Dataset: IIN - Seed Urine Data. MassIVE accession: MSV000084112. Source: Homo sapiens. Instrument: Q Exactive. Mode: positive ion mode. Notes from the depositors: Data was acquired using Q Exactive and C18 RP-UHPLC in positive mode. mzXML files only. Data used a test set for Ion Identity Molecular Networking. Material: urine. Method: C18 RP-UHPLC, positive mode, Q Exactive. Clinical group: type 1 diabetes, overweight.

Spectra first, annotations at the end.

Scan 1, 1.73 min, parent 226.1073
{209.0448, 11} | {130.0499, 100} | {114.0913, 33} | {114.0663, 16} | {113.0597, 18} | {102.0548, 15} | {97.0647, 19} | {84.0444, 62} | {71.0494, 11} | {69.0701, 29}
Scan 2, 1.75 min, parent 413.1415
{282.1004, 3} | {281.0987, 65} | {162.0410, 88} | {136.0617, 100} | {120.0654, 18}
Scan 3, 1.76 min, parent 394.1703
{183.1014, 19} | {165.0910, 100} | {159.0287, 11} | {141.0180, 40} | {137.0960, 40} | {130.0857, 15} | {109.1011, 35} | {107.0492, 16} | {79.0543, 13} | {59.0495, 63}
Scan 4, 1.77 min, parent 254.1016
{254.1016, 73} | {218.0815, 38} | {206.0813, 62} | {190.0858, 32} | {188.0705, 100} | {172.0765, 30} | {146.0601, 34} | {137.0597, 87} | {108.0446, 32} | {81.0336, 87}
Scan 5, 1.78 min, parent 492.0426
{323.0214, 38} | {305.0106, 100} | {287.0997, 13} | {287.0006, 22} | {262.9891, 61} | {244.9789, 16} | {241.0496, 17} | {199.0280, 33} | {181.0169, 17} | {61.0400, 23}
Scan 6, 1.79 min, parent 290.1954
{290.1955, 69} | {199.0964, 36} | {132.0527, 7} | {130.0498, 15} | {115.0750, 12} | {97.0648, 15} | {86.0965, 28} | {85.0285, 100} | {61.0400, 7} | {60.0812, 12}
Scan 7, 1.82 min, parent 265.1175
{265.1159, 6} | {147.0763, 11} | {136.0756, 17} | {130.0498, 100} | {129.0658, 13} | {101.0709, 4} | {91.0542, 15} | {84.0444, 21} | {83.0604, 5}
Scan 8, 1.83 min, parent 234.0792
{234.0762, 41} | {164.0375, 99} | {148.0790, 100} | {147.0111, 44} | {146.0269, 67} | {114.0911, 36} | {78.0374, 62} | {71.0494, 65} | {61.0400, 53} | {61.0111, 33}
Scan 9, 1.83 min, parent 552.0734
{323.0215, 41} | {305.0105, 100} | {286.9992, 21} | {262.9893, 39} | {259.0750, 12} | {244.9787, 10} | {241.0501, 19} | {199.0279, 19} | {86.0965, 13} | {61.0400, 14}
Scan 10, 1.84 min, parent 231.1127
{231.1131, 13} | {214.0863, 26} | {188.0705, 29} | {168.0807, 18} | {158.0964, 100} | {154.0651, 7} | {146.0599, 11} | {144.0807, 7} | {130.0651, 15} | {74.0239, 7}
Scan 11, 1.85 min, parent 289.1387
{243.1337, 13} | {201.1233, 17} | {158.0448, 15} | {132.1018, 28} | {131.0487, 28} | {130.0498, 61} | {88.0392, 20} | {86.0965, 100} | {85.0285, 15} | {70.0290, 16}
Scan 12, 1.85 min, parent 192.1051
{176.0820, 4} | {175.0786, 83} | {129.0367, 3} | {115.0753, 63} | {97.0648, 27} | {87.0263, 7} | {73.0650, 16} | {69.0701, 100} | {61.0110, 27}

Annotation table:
1 (226.1073): The ion is C11H16NO4+. Likely class: Carboxylic acids and derivatives.
Peaks: m/z 69.0701 C5H9+; m/z 71.0494 C4H7O+; m/z 84.0444 C4H6NO+; m/z 97.0647 C6H9O+; m/z 102.0548 C4H8NO2+; m/z 113.0597 C6H9O2+; m/z 114.0913 C6H12NO+; m/z 130.0499 C5H8NO3+ (loss of C6H8O)
2 (413.1415): C15H20N6O8, seen as [M+H]+. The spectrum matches N6-Threonylcarbamoyladenosine, CC(O)C(NC(=O)Nc1ncnc2c1ncn2C1OC(CO)C(O)C1O)C(=O)O (MSI level 2). Belongs to Purine nucleosides.
Peaks: m/z 120.0654 C4H10NO3+ (*NC(C(=O)O)C(C)O); m/z 136.0617 C5H6N5+ protonated adenine; m/z 162.0410 C6H4N5O+; m/z 281.0987 C10H13N6O4+ (*n1cnc2c(NC(=O)NC(C(=O)O)C(C)O)ncnc21)
3 (394.1703): The ion is C16H28NO10+.
Peaks: m/z 59.0495 C3H7O+; m/z 79.0543 C6H7+; m/z 107.0492 C7H7O+; m/z 109.1011 C8H13+; m/z 137.0960 C9H13O+; m/z 141.0180 C6H5O4+; m/z 159.0287 C6H7O5+; m/z 165.0910 C10H13O2+; m/z 183.1014 C10H15O3+
4 (254.1016): Ion formula probably C12H16NO5+.
Peaks: m/z 81.0336 C5H5O+; m/z 108.0446 C6H6NO+; m/z 137.0597 C8H9O2+; m/z 146.0601 C9H8NO+; m/z 172.0765 C11H10NO+ (loss of CH6O4); m/z 188.0705 C11H10NO2+ (loss of CH6O3); m/z 190.0858 C11H12NO2+ (loss of CH2O2 + H2O); m/z 206.0813 C11H12NO3+ (loss of CH4O2); m/z 218.0815 C12H12NO3+ (loss of 2 H2O); m/z 254.1016 precursor
5 (492.0426): Unknown.
6 (290.1954): Lipid: CAR 7:0;O (C14H27NO5, [M+H]+). The places of the oxygens and of any double bond are not determined.
Peaks: m/z 60.0812 C3H10N+; m/z 85.0285 C4H5O2+; m/z 86.0965 C5H12N+; m/z 97.0648 C6H9O+; m/z 115.0750 C6H11O2+; m/z 130.0498 C5H8NO3+; m/z 290.1955 precursor
7 (265.1175): [M+H]+, C13H16N2O4, NC(=O)CCC(NC(=O)Cc1ccccc1)C(=O)O, Phenylacetylglutamine [level 2]. (Carboxylic acids and derivatives).
Peaks: m/z 83.0604 C4H7N2+; m/z 84.0444 C4H6NO+; m/z 91.0542 C7H7+ benzyl/tropylium; m/z 101.0709 C4H9N2O+; m/z 129.0658 C5H9N2O2+; m/z 130.0498 C5H8NO3+ (*C(CCC(N)=O)C(=O)O); m/z 136.0756 C8H10NO+ (*NC(=O)Cc1ccccc1); m/z 147.0763 C5H11N2O3+ (*NC(CCC(N)=O)C(=O)O); m/z 265.1159 precursor
8 (234.0792): Likely formula C9H15NO4S ([M+H]+, ion C9H16NO4S+). Likely class: Fatty Acyls.
Candidates for C9H15NO4S [M+H]+, with the chance of each: CC(C)C(=O)NCCSC(=O)CC(=O)O: 26%; CCCC(=O)NCCSC(=O)CC(=O)O (in silico): 3%; none of these: 71%
Peaks: m/z 61.0111 C2H5S+; m/z 71.0494 C4H7O+; m/z 78.0374 C2H8NS+; m/z 114.0911 C6H12NO+; m/z 146.0269 C5H8NO2S+ (loss of C4H8O2); m/z 147.0111 C5H7O3S+ (loss of C4H9NO); m/z 148.0790 C6H14NOS+ (loss of C3H2O3); m/z 164.0375 C5H10NO3S+ (loss of C4H6O)
9 (552.0734): No confident match or formula.
10 (231.1127): Neutral formula C13H14N2O2 ([M+H]+); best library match Tetrahydroharman-3-carboxylic acid, SMILES O=C(O)C1Cc2c([nH]c3ccccc23)C(C)N1. Compound class: Harmala alkaloids.
Peaks: m/z 74.0239 C2H4NO2+; m/z 130.0651 C9H8N+ indolylmethyl (quinolinium); m/z 144.0807 C10H10N+ (loss of C3H5NO2); m/z 146.0599 C9H8NO+ (loss of C4H7NO); m/z 154.0651 C11H8N+ (loss of C2H7NO2); m/z 158.0964 C11H12N+ (loss of C2H3NO2); m/z 168.0807 C12H10N+ (loss of CH5NO2); m/z 188.0705 C11H10NO2+ (loss of C2H5N); m/z 214.0863 C13H12NO2+ (loss of NH3); m/z 231.1131 precursor
11 (289.1387): Likely formula C12H20N2O6 ([M+H]+, ion C12H21N2O6+). Likely class: Carboxylic acids and derivatives.
Peaks: m/z 70.0290 C3H4NO+; m/z 85.0285 C4H5O2+; m/z 86.0965 C5H12N+; m/z 88.0392 C3H6NO2+; m/z 130.0498 C5H8NO3+; m/z 131.0487 C9H7O+; m/z 132.1018 C6H14NO2+; m/z 158.0448 C6H8NO4+; m/z 201.1233 C9H17N2O3+ (loss of C3H4O3); m/z 243.1337 C11H19N2O4+ (loss of CH2O2)
12 (192.1051): The ion is C8H18NO2S+.
Peaks: m/z 61.0110 C2H5S+; m/z 69.0701 C5H9+; m/z 73.0650 C4H9O+; m/z 87.0263 C4H7S+; m/z 97.0648 C6H9O+ (loss of C2H9NOS); m/z 115.0753 C6H11O2+ (loss of C2H7NS); m/z 175.0786 C8H15O2S+ (loss of NH3)
